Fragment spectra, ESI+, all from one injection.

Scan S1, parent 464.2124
**+++ over 30%** 464.2109 [C19H31N5NaO7+ (precursor)]; 70.0653 [C4H8N+]; 127.0868 [C6H11N2O+]
**++ 5 to 30%** 155.0818 [C7H11N2O2+]; 84.0810 [C5H10N+]; 86.0966 [C5H12N+]; 110.0714 [C5H8N3+]; 136.0759 [C8H10NO+]; 226.1189 [C10H16N3O3+]; 367.1593 [C14H24N4NaO6+ (loss of C5H7NO)]; 84.0446 [C4H6NO+]; 296.1217 [C11H19N3NaO5+]; 60.0449 [C2H6NO+]; 361.1866 [C18H25N4O4+]; 72.0809 [C4H10N+]; 129.1022 [C6H13N2O+]; 337.1485 [C13H22N4NaO5+]; 321.1536 [C13H22N4NaO4+]; 74.0600 [C3H8NO+]; 434.2004 [C18H29N5NaO6+ (loss of CH2O)]; 209.0899 [C8H14N2NaO3+]; 136.0620 [C5H6N5+]
**+ up to 5%** 291.1438; 120.0808 [C8H10N+]; 266.1111 [C10H17N3NaO4+]; 102.0551; 83.0604; 115.0866
Assignment: Likely formula C19H31N5O7 ([M+Na]+, ion C19H31N5NaO7+). Another ion of the same compound would help confirm this. (p = 0.91). Elutes at 1.5 min.

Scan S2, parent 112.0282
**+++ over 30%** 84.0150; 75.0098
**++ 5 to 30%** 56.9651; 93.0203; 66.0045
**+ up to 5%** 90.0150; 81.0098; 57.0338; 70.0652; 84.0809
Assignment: No annotation. Elutes at 1.6 min.

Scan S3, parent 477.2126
**+++ over 30%** 477.2126 [C18H33N6O7S+ (precursor)]; 70.0653 [C4H8N+]; 84.0445 [C4H6NO+]
**++ 5 to 30%** 104.0529 [C4H10NS+]; 102.0551 [C4H8NO2+]; 56.0499 [C3H6N+]; 175.1190 [C6H15N4O2+]; 116.0706 [C5H10NO2+]; 86.0965 [C5H12N+]; 146.0636 [C6H12NOS+]; 98.0602 [C5H8NO+]; 61.0110 [C2H5S+]; 72.0809 [C4H10N+]; 158.0923 [C6H12N3O2+]; 60.0560; 74.0601 [C3H8NO+]; 84.0809 [C5H10N+]; 112.0867 [C5H10N3+]; 115.0869 [C5H11N2O+]; 227.1031; 88.0394 [C3H6NO2+]; 132.1021 [C6H14NO2+]
**+ up to 5%** 126.0551 [C6H8NO2+]; 60.0446 [C2H6NO+]; 110.0712 [C5H8N3+]; 154.0615 [C6H8N3O2+]; 346.0897; 287.1351 [C11H19N4O5+]
Assignment: Likely formula C18H32N6O7S ([M+H]+, ion C18H33N6O7S+). (p = 0.97). Elutes at 1.9 min.
Candidates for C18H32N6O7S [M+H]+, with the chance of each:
  CSCCC(NC(C)=O)C(=O)NC(CCC(=O)O)C(=O)NC(CCCNC(=N)N)C(=O)O (in silico) (0.11)
  something else (0.89)

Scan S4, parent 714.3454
**+++ over 30%** 120.0808 [C8H10N+]; 70.0652 [C4H8N+]; 136.0758 [C8H10NO+]; 86.0964 [C5H12N+]; 187.1442 [C9H19N2O2+]
**++ 5 to 30%** 84.0808 [C5H10N+]; 84.0444 [C4H6NO+]; 72.0808 [C4H10N+]; 74.0601 [C3H8NO+]; 177.1023 [C10H13N2O+]; 101.0710 [C4H9N2O+]; 56.0498 [C3H6N+]; 110.0713 [C5H8N3+]; 215.1391 [C10H19N2O3+]; 129.1023 [C6H13N2O+]; 91.0542 [C7H7+]; 500.2140 [C24H30N5O7+]; 119.0492 [C8H7O+]; 205.0972 [C11H13N2O2+]; 104.0529; 143.1180 [C7H15N2O+]; 102.0550 [C4H8NO2+]; 280.1294 [C13H18N3O4+]; 221.0919 [C11H13N2O3+]; 142.1227 [C8H16NO+]
**+ up to 5%** 368.1600 [C20H22N3O4+]; 435.2245; 169.1335 [C9H17N2O+]
Assignment: Likely formula C34H47N7O10 ([M+H]+, ion C34H48N7O10+). Class: Polypeptides. (p = 0.97). Elutes at 2.4 min.
Candidates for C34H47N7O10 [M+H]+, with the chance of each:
  CC(C)CC(NC(=O)C(N)C(C)O)C(=O)NC(Cc1ccc(O)cc1)C(=O)NCC(=O)NC(Cc1ccccc1)C(=O)NC(CC(N)=O)C(=O)O (in silico) (0.17)
  something else (0.83)

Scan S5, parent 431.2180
**+++ over 30%** 72.0809 [C4H10N+]; 86.0965 [C5H12N+]; 137.0599 [C8H9O2+]; 123.0441 [C7H7O2+]; 431.2176 [C23H31N2O6+ (precursor)]; 236.1283 [C13H18NO3+]; 70.0653 [C4H8N+]; 250.1440 [C14H20NO3+]
**++ 5 to 30%** 253.1549 [C13H21N2O3+]; 267.1706 [C14H23N2O3+]; 120.0809 [C8H10N+]; 165.0548 [C9H9O3+]; 84.0809 [C5H10N+]; 84.0445 [C4H6NO+]; 179.0704 [C10H11O3+]; 129.1023 [C6H13N2O+]; 110.0714; 60.0447 [C2H6NO+]; 87.0998
**+ up to 5%** 102.0551 [C4H8NO2+]; 173.1284 [C8H17N2O2+]; 55.0546 [C4H7+]; 143.1180 [C7H15N2O+]; 201.1234 [C9H17N2O3+]; 199.1808 [C11H23N2O+]; 245.1863; 132.1022; 56.0498
Assignment: Likely formula C23H30N2O6 ([M+H]+, ion C23H31N2O6+). (p = 0.96). Elutes at 2.4 min.
Candidates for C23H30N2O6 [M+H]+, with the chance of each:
  COc1cc(CCC(=O)NCCCCNC(=O)CCc2ccc(O)c(O)c2)ccc1O (in silico) (0.20)
  COc1ccc(CCC(=O)NCCCCNC(=O)CCc2ccc(O)c(O)c2)cc1O (in silico) (0.03)
  something else (0.77)

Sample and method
Source: Mus musculus
Instrument: Q Exactive
Treatment: uninfected control
Health: healthy
Material: cecum tissue
Method: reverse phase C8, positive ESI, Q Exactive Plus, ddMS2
Time: 12 days post infection
Title: Mice GIMap Large-Intestine Positive
